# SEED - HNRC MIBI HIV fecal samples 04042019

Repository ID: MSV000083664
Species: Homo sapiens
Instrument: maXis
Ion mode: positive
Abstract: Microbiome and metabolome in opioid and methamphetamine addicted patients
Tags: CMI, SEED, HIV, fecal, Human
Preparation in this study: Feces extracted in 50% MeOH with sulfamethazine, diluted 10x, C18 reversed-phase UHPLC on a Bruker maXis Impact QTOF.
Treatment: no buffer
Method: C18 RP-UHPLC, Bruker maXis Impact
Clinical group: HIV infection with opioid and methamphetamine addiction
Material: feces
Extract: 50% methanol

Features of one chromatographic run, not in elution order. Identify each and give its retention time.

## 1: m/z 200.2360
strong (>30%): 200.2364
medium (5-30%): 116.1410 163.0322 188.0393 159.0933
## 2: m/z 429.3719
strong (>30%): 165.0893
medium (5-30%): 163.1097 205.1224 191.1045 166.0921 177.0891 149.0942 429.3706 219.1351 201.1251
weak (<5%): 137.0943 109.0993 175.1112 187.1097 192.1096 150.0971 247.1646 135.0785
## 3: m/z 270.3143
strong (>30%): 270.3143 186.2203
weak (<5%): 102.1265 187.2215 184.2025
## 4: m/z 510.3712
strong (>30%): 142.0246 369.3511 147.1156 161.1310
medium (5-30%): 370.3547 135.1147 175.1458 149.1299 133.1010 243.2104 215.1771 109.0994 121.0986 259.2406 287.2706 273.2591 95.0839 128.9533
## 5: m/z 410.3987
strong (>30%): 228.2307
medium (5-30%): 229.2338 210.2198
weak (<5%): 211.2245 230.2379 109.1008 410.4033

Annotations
1 (200.2360): The ion is C13H30N+. Class: Organonitrogen compounds. RT = 11.0 min.
Annotated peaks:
- m/z 200.2364 C13H30N+ precursor
- m/z 116.1410 C7H18N+
2 (429.3719): The ion is C29H49O2+. Class: Prenol lipids. RT = 9.9 min.
Ranked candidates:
- Cc1c(C)c2c(c(C)c1O)C=CC(C)(CCCC(C)CCCC(C)CCCC(C)C)O2 as [M+H]+: 12%
- Tocopherylquinone, CC1=C(C)C(=O)C(CCC(C)(O)CCCC(C)CCCC(C)CCCC(C)C)=C(C)C1=O as [M+H-H2O]+: 9%
- Cc1c(C)c2c(c(C)c1O)CCC(C)(CCCC(C)CCCC(C)CCCC(C)(C)O)O2 as [M+H-H2O]+: 4%
- 13-hydroxy-alpha-tocopherol, Cc1c(C)c2c(c(C)c1O)CCC(C)(CCCC(C)CCCC(C)CCCC(C)CO)O2 as [M+H-H2O]+: 3%
- not listed: 72%
Annotated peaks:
- m/z 429.3706 C29H49O2+ precursor
- m/z 219.1351 C14H19O2+
- m/z 201.1251 C14H17O+
- m/z 191.1045 C12H15O2+
- m/z 187.1097 C13H15O+
- m/z 177.0891 C11H13O2+
- m/z 165.0893 C10H13O2+
- m/z 163.1097 C11H15O+
- m/z 149.0942 C10H13O+
- m/z 137.0943 C9H13O+
- m/z 109.0993 C8H13+
3 (270.3143): The ion is C18H40N+. Class: Organonitrogen compounds. Estimated probability 1.00. RT = 10.7 min.
Annotated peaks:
- m/z 270.3143 C18H40N+ precursor
- m/z 186.2203 C12H28N+
- m/z 102.1265 C6H16N+
4 (510.3712): C29H52NO4P, [M+H]+, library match (level 2). SMILES C12CC=C3CC(OP(=O)(O)OCCN)CCC3(C)C1CCC1(C)C(C(C)CCCC(C)C)CCC21. RT = 7.9 min.
Annotated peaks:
- m/z 287.2706 C21H35+
- m/z 259.2406 C19H31+
- m/z 215.1771 C16H23+
- m/z 175.1458 C13H19+
- m/z 161.1310 C12H17+
- m/z 149.1299 C11H17+
- m/z 147.1156 C11H15+
- m/z 142.0246 C2H9NO4P+
- m/z 135.1147 C10H15+
- m/z 109.0994 C8H13+
- m/z 95.0839 C7H11+
5 (410.3987): The ion is C26H52NO2+. Class: Fatty Acyls. Estimated probability 0.97. RT = 9.4 min.
Annotated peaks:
- m/z 228.2307 C14H30NO+
- m/z 210.2198 C14H28N+
